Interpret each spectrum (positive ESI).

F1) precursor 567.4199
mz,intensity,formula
211.1482,24,C16H19+
209.1324,29,C16H17+
197.1324,26,C15H17+
175.1480,23,C13H19+
173.1324,25,C13H17+
171.1168,25,C13H15+
169.1010,22,C13H13+
159.1169,50,C12H15+
157.1012,46,C12H13+
145.1012,84,C11H13+
143.0857,22,C11H11+
135.1167,28,C10H15+
133.1012,70,C10H13+
131.0854,32,C10H11+
121.1011,33,C9H13+
119.0855,100,C9H11+
109.1011,28,C8H13+
107.0855,53,C8H11+
105.0699,43,C8H9+
95.0856,37,C7H11+
93.0699,52,C7H9+
81.0701,29,
-> Level 3: related to the [M+H]+ ion of Zeaxanthin, CC(C=CC=C(C)C=CC1=C(C)CC(O)CC1(C)C)=CC=CC=C(C)C=CC=C(C)C=CC1=C(C)CC(O)CC1(C)C, with -H2 (-2.0157 Da). (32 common, 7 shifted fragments) Likely C40H54O2, observed as [M+H]+. Suggests two fewer hydrogens (one more ring or double bond). Treat the relationship as a lead only. RT = 474 s

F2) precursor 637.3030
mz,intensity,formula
637.3030,81,C37H41N4O6+ (precursor)
605.2774,56,C36H37N4O5+
573.2504,25,C35H33N4O4+
563.2654,7,C34H35N4O4+
545.2548,100,C34H33N4O3+
537.7825,5,
535.2759,7,
517.2672,7,
485.2343,11,
458.2505,8,
319.8651,6,
151.0819,6,
-> C37H41N4O6+; most likely C37H40N4O6 as [M+H]+. No structure assigned. Estimated probability 0.98. RT = 525 s.
Ranked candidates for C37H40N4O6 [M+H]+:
  0.26 C=Cc1c(C)c2cc3nc(c(CC(=O)OC)c4nc(cc5[nH]c(cc1[nH]2)c(C)c5CC)C(C)=C4C(=O)OC)C(=CCC(=O)OC)C3C
  0.03 C=Cc1c(C)c2cc3nc(c(CCC(=O)OC)c4nc(cc5[nH]c(cc1[nH]2)c(C)c5CC)C(C)=C4C(=O)OC)C(CCC(=O)O)=C3C
  0.71 something else

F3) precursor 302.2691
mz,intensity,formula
285.2423,100,C17H33O3+
267.2317,10,C17H31O2+
249.2213,26,C17H29O+
239.2362,12,C16H31O+
231.2106,32,C17H27+
165.1275,7,C11H17O+
161.1326,6,C12H17+
149.1323,7,C11H17+
147.1167,9,C11H15+
135.1167,6,C10H15+
133.1010,11,C10H13+
127.1116,50,C8H15O+
125.1325,6,C9H17+
123.1168,9,C9H15+
121.1014,9,C9H13+
111.1168,16,C8H15+
109.1012,28,C8H13+
107.0858,12,C8H11+
97.1012,23,C7H13+
95.0854,23,C7H11+
83.0856,23,C6H11+
81.0701,15,C6H9+
-> Ion formula C17H36NO3+; adduct and structure open. Estimated probability 0.99. RT = 331 s

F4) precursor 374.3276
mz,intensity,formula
374.3264,13,C21H44NO4+ (precursor)
356.3161,97,C21H42NO3+
338.3064,5,C21H40NO2+
268.3001,100,C18H38N+
268.2721,7,
122.0966,6,C8H12N+
118.0499,11,C4H8NO3+
106.0499,12,C3H8NO3+
105.0701,5,C8H9+
97.1013,9,C7H13+
92.0707,10,C3H10NO2+
83.0859,9,C6H11+
-> C21H44NO4+; most likely C21H43NO4 as [M+H]+. No structure assigned. Estimated probability 0.97. RT = 354 s

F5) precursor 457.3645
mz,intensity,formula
439.3528,6,C25H47N2O4+
422.3251,5,C25H44NO4+
310.3117,8,C20H40NO+
293.2835,6,C20H37O+
147.0764,29,C5H11N2O3+
130.0499,100,C5H8NO3+
129.0657,14,C5H9N2O2+
101.0711,8,C4H9N2O+
84.0445,36,C4H6NO+
83.0606,5,C4H7N2+
-> C25H49N2O5+; most likely C25H48N2O5 as [M+H]+. No structure assigned. Estimated probability 1.00. RT = 373 s.
Ranked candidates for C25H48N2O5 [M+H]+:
  0.20 CCCCCCCCCCCCCCCCCC(O)CC(=O)NC(CCC(N)=O)C(=O)O (in silico)
  0.80 something else

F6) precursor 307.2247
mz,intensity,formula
307.2235,100,C17H32NaO3+ (precursor)
292.1940,4,
275.1987,5,C16H28NaO2+
271.2405,4,
185.1955,3,
151.1113,12,C10H15O+
147.1166,5,C11H15+
123.0814,3,C8H11O+
121.1010,4,C9H13+
120.9074,3,
109.1006,5,C8H13+
97.0648,4,C6H9O+
95.0853,5,C7H11+
90.9760,3,
81.0700,3,C6H9+
-> Ion formula C17H32NaO3+; adduct and structure open. This ion alone may not settle the call. Estimated probability 0.94. RT = 327 s

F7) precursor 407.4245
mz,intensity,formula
407.4239,62,C28H55O+ (precursor)
389.4145,10,C28H53+
151.1478,9,C11H19+
149.0235,10,
137.1328,15,C10H17+
125.1324,19,C9H17+
123.1167,32,C9H15+
111.1168,44,C8H15+
109.1014,68,C8H13+
99.9373,6,
97.1013,100,C7H13+
95.0856,93,C7H11+
91.8702,6,
85.1014,23,C6H13+
85.0650,18,C5H9O+
83.0857,84,C6H11+
81.0701,95,C6H9+
-> Ion formula C28H55O+; adduct and structure open. Estimated probability 0.97. RT = 431 s

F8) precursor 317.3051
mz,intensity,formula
149.8344,6,
93.0547,81,C3H9O3+
85.1012,41,C6H13+
75.0443,100,C3H7O2+
-> Lipid MG O-16:0 (C19H40O3, [M+H]+); chains and positions are not fixed. Estimated probability 0.95. RT = 443 s

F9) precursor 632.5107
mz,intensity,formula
614.5001,28,C35H68NO7+
596.4877,20,C35H66NO6+
578.4757,10,
360.2742,15,C19H38NO5+
342.2633,23,C19H36NO4+
325.2375,100,C19H33O4+
324.2543,29,C19H34NO3+
307.2283,11,C19H31O3+
306.2418,24,C19H32NO2+
278.2473,11,C18H32NO+
272.2575,13,C16H34NO2+
236.2379,10,C16H30N+
123.0442,12,C7H7O2+
118.0499,13,C4H8NO3+
111.1169,11,C8H15+
109.1011,16,C8H13+
100.0395,40,C4H6NO2+
97.1013,16,C7H13+
95.0856,18,C7H11+
95.0128,13,C5H3O2+
84.0446,10,C4H6NO+
81.0703,13,C6H9+
-> C35H70NO8+; most likely C35H69NO8 as [M+H]+. No structure assigned. Estimated probability 0.92. RT = 550 s

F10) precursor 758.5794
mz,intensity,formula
671.5211,15,
568.5296,11,C35H70NO4+
550.5195,100,C35H68NO3+
532.5079,8,C35H66NO2+
324.3265,22,C21H42NO+
306.3155,21,C21H40N+
244.2272,10,C14H30NO2+
184.0733,8,
95.0855,7,C7H11+
81.0701,6,C6H9+
-> Best formula C42H79NO10 as [M+H]+; not identified further. RT = 587 s

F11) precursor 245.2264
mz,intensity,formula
245.2263,100,C18H29+ (precursor)
214.0703,5,
195.8767,5,
175.1488,12,C13H19+
163.1485,11,C12H19+
161.1325,21,C12H17+
149.1333,6,C11H17+
149.0129,9,
147.1171,19,C11H15+
135.1160,8,C10H15+
133.1009,34,C10H13+
121.1010,14,C9H13+
119.0856,22,C9H11+
109.1015,10,C8H13+
107.0853,10,C8H11+
105.0699,17,C8H9+
104.0971,5,
95.0858,19,C7H11+
93.0700,9,C7H9+
91.0544,14,C7H7+
81.0701,16,C6H9+
-> Ion formula C18H29+; adduct and structure open. Estimated probability 1.00. RT = 357 s

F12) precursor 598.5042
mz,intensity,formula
580.5289,24,
563.4673,100,C35H63O5+
562.5193,27,
325.2370,28,C19H33O4+
314.2694,13,C18H36NO3+
313.2734,91,C19H37O3+
296.2582,75,C18H34NO2+
278.2478,19,C18H32NO+
251.2000,31,C16H27O2+
233.1894,9,C16H25O+
223.2054,22,C15H27O+
155.1065,53,C9H15O2+
141.1273,20,C9H17O+
125.0962,21,C8H13O+
123.1167,10,C9H15+
121.1009,13,C9H13+
113.0960,10,C7H13O+
109.1010,20,C8H13+
95.0855,23,C7H11+
85.1011,16,C6H13+
83.0858,15,C6H11+
81.0700,23,C6H9+
-> Ion formula C35H68NO6+; adduct and structure open. Class: Glycerolipids. Estimated probability 0.96. RT = 635 s

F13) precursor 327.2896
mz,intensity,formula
291.2679,8,C20H35O+
273.2576,17,C20H33+
267.2685,45,C18H35O+
249.2577,26,C18H33+
175.1481,8,C13H19+
165.1641,9,C12H21+
161.1326,8,C12H17+
151.1482,16,C11H19+
147.1169,12,C11H15+
137.1326,21,C10H17+
133.1012,14,C10H13+
123.1169,34,C9H15+
121.1010,14,C9H13+
111.1169,44,C8H15+
109.1013,54,C8H13+
107.0856,10,C8H11+
97.1012,86,C7H13+
95.0856,100,C7H11+
93.0700,10,C7H9+
85.1014,9,C6H13+
83.0857,65,C6H11+
81.0701,67,C6H9+
-> Ion formula C20H39O3+; adduct and structure open. Estimated probability 0.99. RT = 429 s

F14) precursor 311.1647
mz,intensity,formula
311.1643,67,C20H23O3+ (precursor)
255.1015,4,C16H15O3+ (piece *c1ccc(C(=O)CC(=O)c2ccc(OC)cc2)cc1)
177.0547,14,C10H9O3+ (piece *C(=O)CC(=O)c1ccc(OC)cc1)
161.0962,100,C11H13O+ (piece *C(=O)c1ccc(C(C)(C)C)cc1)
135.0441,59,C8H7O2+ methylenedioxybenzyl or methoxybenzoyl
-> Neutral formula C20H22O3 ([M+H]+); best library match Avobenzone, SMILES c1(C(=O)CC(=O)c2ccc(OC)cc2)ccc(C(C)(C)C)cc1. RT = 403 s

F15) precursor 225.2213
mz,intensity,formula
225.2218,24,C15H29O+ (precursor)
207.2103,14,C15H27+
141.1271,8,C9H17O+
137.1326,5,C10H17+
123.1165,17,C9H15+
113.0961,100,C7H13O+
109.1013,28,C8H13+
97.1011,13,C7H13+
95.0855,40,C7H11+
85.1013,92,C6H13+
83.0857,8,C6H11+
81.0700,21,C6H9+
-> Ion formula C15H29O+; adduct and structure open. Estimated probability 0.99. RT = 309 s

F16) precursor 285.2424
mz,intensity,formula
285.2437,41,C17H33O3+ (precursor)
267.2319,15,C17H31O2+
249.2211,31,C17H29O+
239.2367,17,
231.2106,41,C17H27+
175.1482,12,
161.1321,14,
151.1118,16,C10H15O+
149.1325,15,C11H17+
147.1166,15,C11H15+
133.1010,27,C10H13+
127.1117,100,
123.1164,22,C9H15+
119.0856,12,C9H11+
111.1169,32,C8H15+
109.1011,75,C8H13+
107.0854,29,C8H11+
97.1012,50,C7H13+
95.0855,55,C7H11+
83.0856,52,C6H11+
81.0700,44,C6H9+
79.0543,14,C6H7+
-> Level 3: related to the [M+H]+ ion of 16-hydroxypalmitic acid, O=C(O)CCCCCCCCCCCCCCCO, with +C (+12.0000 Da). (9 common, 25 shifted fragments) Likely C17H32O3, observed as [M+H]+. The link is tentative. RT = 332 s

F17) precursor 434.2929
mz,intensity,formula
383.3300,6,
358.2408,51,C19H36NO3S+
326.2678,28,C19H36NO3+
313.2734,17,C19H37O3+
256.2639,8,C16H34NO+
196.0642,63,C6H14NO4S+
179.0372,100,C6H11O4S+
178.0538,14,C6H12NO3S+
160.0429,17,C6H10NO2S+
150.0584,6,C5H12NO2S+
133.0317,13,C5H9O2S+
132.0469,5,C5H10NOS+
122.0271,40,C3H8NO2S+
121.1002,5,
120.0113,49,C3H6NO2S+
115.0215,6,C5H7OS+
114.0367,6,C5H8NS+
107.0161,17,C3H7O2S+
95.0858,7,C7H11+
89.0054,7,C3H5OS+
79.0102,5,
76.0219,8,C2H6NS+
-> C22H44NO5S+; most likely C22H43NO5S as [M+H]+. No structure assigned. Class: Carboxylic acids and derivatives. Estimated probability 0.98. RT = 327 s.
Ranked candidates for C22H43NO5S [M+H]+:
  0.50 CCCCCCCCCCCCCCCC(=O)NC(CSCC(O)CO)C(=O)O
  0.09 CCCCCCCCCCCCCCCC(=O)NC(CSC(CO)CO)C(=O)O
  0.41 something else

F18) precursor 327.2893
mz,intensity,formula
310.3099,11,
273.2575,14,C20H33+
267.2681,39,C18H35O+
249.2581,25,C18H33+
175.1484,12,C13H19+
161.1325,16,C12H17+
151.1479,11,C11H19+
137.1326,20,C10H17+
135.1169,14,C10H15+
133.1011,14,C10H13+
125.1323,10,C9H17+
123.1167,31,C9H15+
121.1012,15,C9H13+
119.0855,12,C9H11+
111.1168,37,C8H15+
109.1012,64,C8H13+
107.0856,12,C8H11+
97.1012,81,C7H13+
95.0856,100,C7H11+
93.0698,10,C7H9+
83.0857,48,C6H11+
81.0700,58,C6H9+
-> Ion formula C20H39O3+; adduct and structure open. Estimated probability 0.99. RT = 315 s

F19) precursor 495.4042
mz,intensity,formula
477.3936,100,C30H53O4+
445.3680,43,C29H49O3+
417.3727,26,C28H49O2+
399.3638,5,C28H47O+
373.3106,6,
347.3313,26,C24H43O+
319.2994,11,C22H39O+
177.0913,11,C11H13O2+
151.0748,5,C9H11O2+
139.0753,81,C8H11O2+
127.0753,47,C7H11O2+
125.0601,9,C7H9O2+
123.0800,9,C8H11O+
111.1171,8,C8H15+
109.1015,7,C8H13+
109.0644,10,C7H9O+
107.0855,6,C8H11+
97.1012,8,C7H13+
95.0857,7,C7H11+
85.1012,9,C6H13+
83.0857,13,C6H11+
81.0701,9,C6H9+
-> Ion formula C30H55O5+; adduct and structure open. Estimated probability 0.99. RT = 537 s

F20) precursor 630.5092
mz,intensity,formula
359.2580,10,C23H35O3+
311.2580,100,C19H35O3+
285.2211,9,C20H29O+
267.2111,12,C20H27+
201.1634,12,C15H21+
187.1481,9,C14H19+
159.1173,10,C12H15+
135.1169,16,C10H15+
133.1015,9,C10H13+
131.0852,12,C10H11+
121.1012,12,C9H13+
119.0856,9,C9H11+
109.1010,8,C8H13+
107.0857,12,C8H11+
105.0699,11,C8H9+
97.1010,10,C7H13+
95.0854,24,C7H11+
93.0699,12,C7H9+
91.0542,8,C7H7+
83.0857,8,
81.0700,20,
79.0544,14,
-> [M+NH4]+ of C39H64O5. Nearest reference: DG 16:1_20:5; the fit is partial. Double-bond positions are not determined. RT = 654 s

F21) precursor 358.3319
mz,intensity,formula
358.3331,12,C21H44NO3+ (precursor)
340.3210,80,C21H42NO2+
317.1799,8,
92.0707,100,C3H10NO2+
-> C21H44NO3+; most likely C21H43NO3 as [M+H]+. No structure assigned. Estimated probability 0.75. RT = 389 s.
Ranked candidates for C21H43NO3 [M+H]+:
  0.42 N-(2,3-dihydroxypropyl)octadecanamide, CCCCCCCCCCCCCCCCCC(=O)NCC(O)CO
  0.13 N-(2,3-dihydroxypropyl)-16-methylheptadecanamide, CC(C)CCCCCCCCCCCCCCC(=O)NCC(O)CO
  0.05 (3-amino-2-hydroxypropyl) octadecanoate, CCCCCCCCCCCCCCCCCC(=O)OCC(O)CN
  0.40 something else

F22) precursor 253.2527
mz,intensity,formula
253.2527,51,C17H33O+ (precursor)
235.2423,13,C17H31+
179.1796,5,C13H23+
169.1588,8,C11H21O+
151.1480,5,C11H19+
141.1274,97,C9H17O+
137.1328,11,C10H17+
125.1327,4,C9H17+
123.1169,53,C9H15+
111.1169,9,C8H15+
109.1013,46,C8H13+
97.1012,20,C7H13+
95.0856,47,C7H11+
85.0650,4,C5H9O+
83.0857,19,C6H11+
81.0701,100,C6H9+
-> Ion formula C17H33O+; adduct and structure open. Estimated probability 1.00. RT = 357 s

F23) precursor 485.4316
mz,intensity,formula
485.4312,100,C28H57N2O4+ (precursor)
426.3571,17,C25H48NO4+
408.3481,9,C25H46NO3+
310.3094,2,C20H40NO+
158.0811,14,C7H12NO3+
116.0706,38,C5H10NO2+
112.0757,5,C6H10NO+
88.0759,2,C4H10NO+
83.0855,2,C6H11+
-> Precursor ion composition C28H57N2O4+; no structure assigned. RT = 326 s

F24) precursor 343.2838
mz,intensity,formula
307.2630,100,C20H35O2+
289.2523,13,C20H33O+
283.2630,57,C18H35O2+
281.2846,12,C19H37O+
279.2682,11,C19H35O+
271.2418,36,C20H31+
261.2586,23,C19H33+
161.1328,33,C12H17+
149.1327,13,C11H17+
145.1013,14,C11H13+
127.1116,13,C8H15O+
121.1015,17,C9H13+
119.0855,12,C9H11+
113.0960,57,C7H13O+
109.1013,33,C8H13+
107.0856,10,C8H11+
97.1013,29,C7H13+
97.0649,11,C6H9O+
95.0855,61,C7H11+
93.0700,12,C7H9+
85.1013,48,C6H13+
81.0700,25,C6H9+
-> C20H39O4+; most likely C20H38O4 as [M+H]+. No structure assigned. Estimated probability 0.93. RT = 326 s

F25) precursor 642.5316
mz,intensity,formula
642.5285,7,C37H72NO7+ (precursor)
624.5192,32,C37H70NO6+
606.5088,22,C37H68NO5+
330.2632,13,C18H36NO4+
312.2903,10,C19H38NO2+
312.2536,40,C18H34NO3+
295.2264,9,C18H31O3+
294.2434,39,C18H32NO2+
276.2323,9,C18H30NO+
234.2226,11,C16H28N+
132.0660,8,C5H10NO3+
123.1169,7,C9H15+
114.0549,23,C5H8NO2+
109.1014,12,C8H13+
102.0550,77,C4H8NO2+
98.0602,9,C5H8NO+
97.1013,11,C7H13+
95.0858,13,C7H11+
85.0285,8,C4H5O2+
84.0446,100,C4H6NO+
83.0858,9,C6H11+
81.0700,15,C6H9+
-> Ion formula C37H72NO7+; adduct and structure open. Estimated probability 0.98. RT = 590 s

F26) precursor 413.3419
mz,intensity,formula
413.3415,46,C28H45O2+ (precursor)
395.3308,55,C28H43O+
241.1591,6,C17H21O+
229.1589,6,C16H21O+
227.1422,7,C16H19O+
215.1440,9,C15H19O+
213.1268,7,C15H17O+
201.1278,8,C14H17O+
191.1066,100,C12H15O2+
175.1118,33,C12H15O+
173.0960,71,C12H13O+
145.1017,4,C11H13+
97.1014,5,C7H13+
83.0856,7,C6H11+
-> C28H45O2+; most likely C28H44O2 as [M+H]+. No structure assigned. Estimated probability 0.96. RT = 482 s.
Ranked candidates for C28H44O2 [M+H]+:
  0.20 CC(C)C(C)CCC(C)C1CCC2C3=C(CCC21C)C1(C)CCC(O)CC1=CC3=O (in silico)
  0.80 something else

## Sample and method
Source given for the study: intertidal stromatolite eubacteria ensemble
Acquired on: Q Exactive
Preparation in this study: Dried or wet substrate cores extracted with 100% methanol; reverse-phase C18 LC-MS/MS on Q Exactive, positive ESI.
Material: stromatolite substrate core
Core depth: top
Setting: Middle of pool
Extract: methanol (100%)
Time: day 2
Method: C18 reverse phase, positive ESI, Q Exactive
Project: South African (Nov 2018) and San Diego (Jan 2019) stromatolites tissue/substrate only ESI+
